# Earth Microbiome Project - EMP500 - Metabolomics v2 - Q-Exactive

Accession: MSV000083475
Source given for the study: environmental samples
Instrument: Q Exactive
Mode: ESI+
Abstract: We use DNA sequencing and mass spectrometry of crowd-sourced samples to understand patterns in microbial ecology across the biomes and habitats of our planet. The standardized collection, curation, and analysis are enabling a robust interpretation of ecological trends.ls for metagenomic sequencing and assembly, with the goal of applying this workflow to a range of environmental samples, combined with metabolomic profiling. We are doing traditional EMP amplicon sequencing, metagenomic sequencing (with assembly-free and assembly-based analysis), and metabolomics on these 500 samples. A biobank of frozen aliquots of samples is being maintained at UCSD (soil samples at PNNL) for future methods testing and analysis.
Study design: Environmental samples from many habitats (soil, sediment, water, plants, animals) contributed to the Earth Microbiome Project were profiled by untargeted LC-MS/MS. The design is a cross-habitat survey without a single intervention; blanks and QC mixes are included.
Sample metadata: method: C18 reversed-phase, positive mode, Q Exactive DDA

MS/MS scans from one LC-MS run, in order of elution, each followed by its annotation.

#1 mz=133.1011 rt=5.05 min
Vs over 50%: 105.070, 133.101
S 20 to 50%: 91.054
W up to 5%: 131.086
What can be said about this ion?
Ion formula C10H13+; adduct and structure open. Estimated probability 1.00.
Peak formulas, by exact mass: 105.070: C8H9+ | 91.054: C7H7+

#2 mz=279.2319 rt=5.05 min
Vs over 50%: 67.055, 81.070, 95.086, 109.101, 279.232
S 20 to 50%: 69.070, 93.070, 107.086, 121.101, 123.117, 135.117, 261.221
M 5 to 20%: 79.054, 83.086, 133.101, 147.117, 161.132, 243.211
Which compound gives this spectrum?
Ion formula C18H31O2+; adduct and structure open. Estimated probability 1.00.
Peak formulas, by exact mass: 279.232: C18H31O2+ (precursor) | 261.221: C18H29O+ | 243.211: C18H27+ | 161.132: C12H17+ | 123.117: C9H15+ | 109.101: C8H13+ | 107.086: C8H11+ | 95.086: C7H11+ | 93.070: C7H9+ | 83.086: C6H11+ | 81.070: C6H9+ | 79.054: C6H7+ | 69.070: C5H9+ | 67.055: C5H7+

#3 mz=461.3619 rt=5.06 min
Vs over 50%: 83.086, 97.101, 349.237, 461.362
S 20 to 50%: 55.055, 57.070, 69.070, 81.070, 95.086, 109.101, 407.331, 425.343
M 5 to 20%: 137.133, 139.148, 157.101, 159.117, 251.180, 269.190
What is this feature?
Ion formula C29H49O4+; adduct and structure open. Estimated probability 0.99.
Peak formulas, by exact mass: 461.362: C29H49O4+ (precursor) | 425.343: C29H45O2+ | 407.331: C29H43O+ | 349.237: C21H33O4+ | 251.180: C19H23+ | 157.101: C12H13+ | 139.148: C10H19+ | 137.133: C10H17+ | 109.101: C8H13+ | 97.101: C7H13+ | 95.086: C7H11+ | 83.086: C6H11+ | 81.070: C6H9+ | 69.070: C5H9+ | 57.070: C4H9+ | 55.055: C4H7+

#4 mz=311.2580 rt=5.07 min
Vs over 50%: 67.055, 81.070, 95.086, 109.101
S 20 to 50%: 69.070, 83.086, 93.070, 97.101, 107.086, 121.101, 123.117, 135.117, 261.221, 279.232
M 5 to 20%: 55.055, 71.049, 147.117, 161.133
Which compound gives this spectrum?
Ion formula C19H35O3+; adduct and structure open. Class: Fatty Acyls. Estimated probability 1.00.
Peak formulas, by exact mass: 279.232: C18H31O2+ | 261.221: C18H29O+ | 161.133: C12H17+ | 123.117: C9H15+ | 109.101: C8H13+ | 107.086: C8H11+ | 97.101: C7H13+ | 95.086: C7H11+ | 93.070: C7H9+ | 83.086: C6H11+ | 81.070: C6H9+ | 71.049: C4H7O+ | 69.070: C5H9+ | 67.055: C5H7+ | 55.055: C4H7+

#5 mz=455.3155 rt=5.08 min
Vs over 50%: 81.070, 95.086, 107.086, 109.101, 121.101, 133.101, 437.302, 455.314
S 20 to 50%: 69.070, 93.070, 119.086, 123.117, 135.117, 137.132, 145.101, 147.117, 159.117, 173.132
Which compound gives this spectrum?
Level 3: related to the [M+H-H2O]+ ion of enoxolone, CC1(C(=O)O)CCC2(C)CCC3(C)C(=CC(=O)C4C5(C)CCC(O)C(C)(C)C5CCC43C)C2C1, with +O -CH2 (+1.9793 Da). That gives C29H43O4+. The link is tentative.
Peak formulas, by exact mass: 455.314: C29H43O4+ (precursor) | 173.132: C13H17+ | 123.117: C9H15+ | 119.086: C9H11+ | 109.101: C8H13+ | 107.086: C8H11+ | 95.086: C7H11+ | 93.070: C7H9+ | 81.070: C6H9+ | 69.070: C5H9+
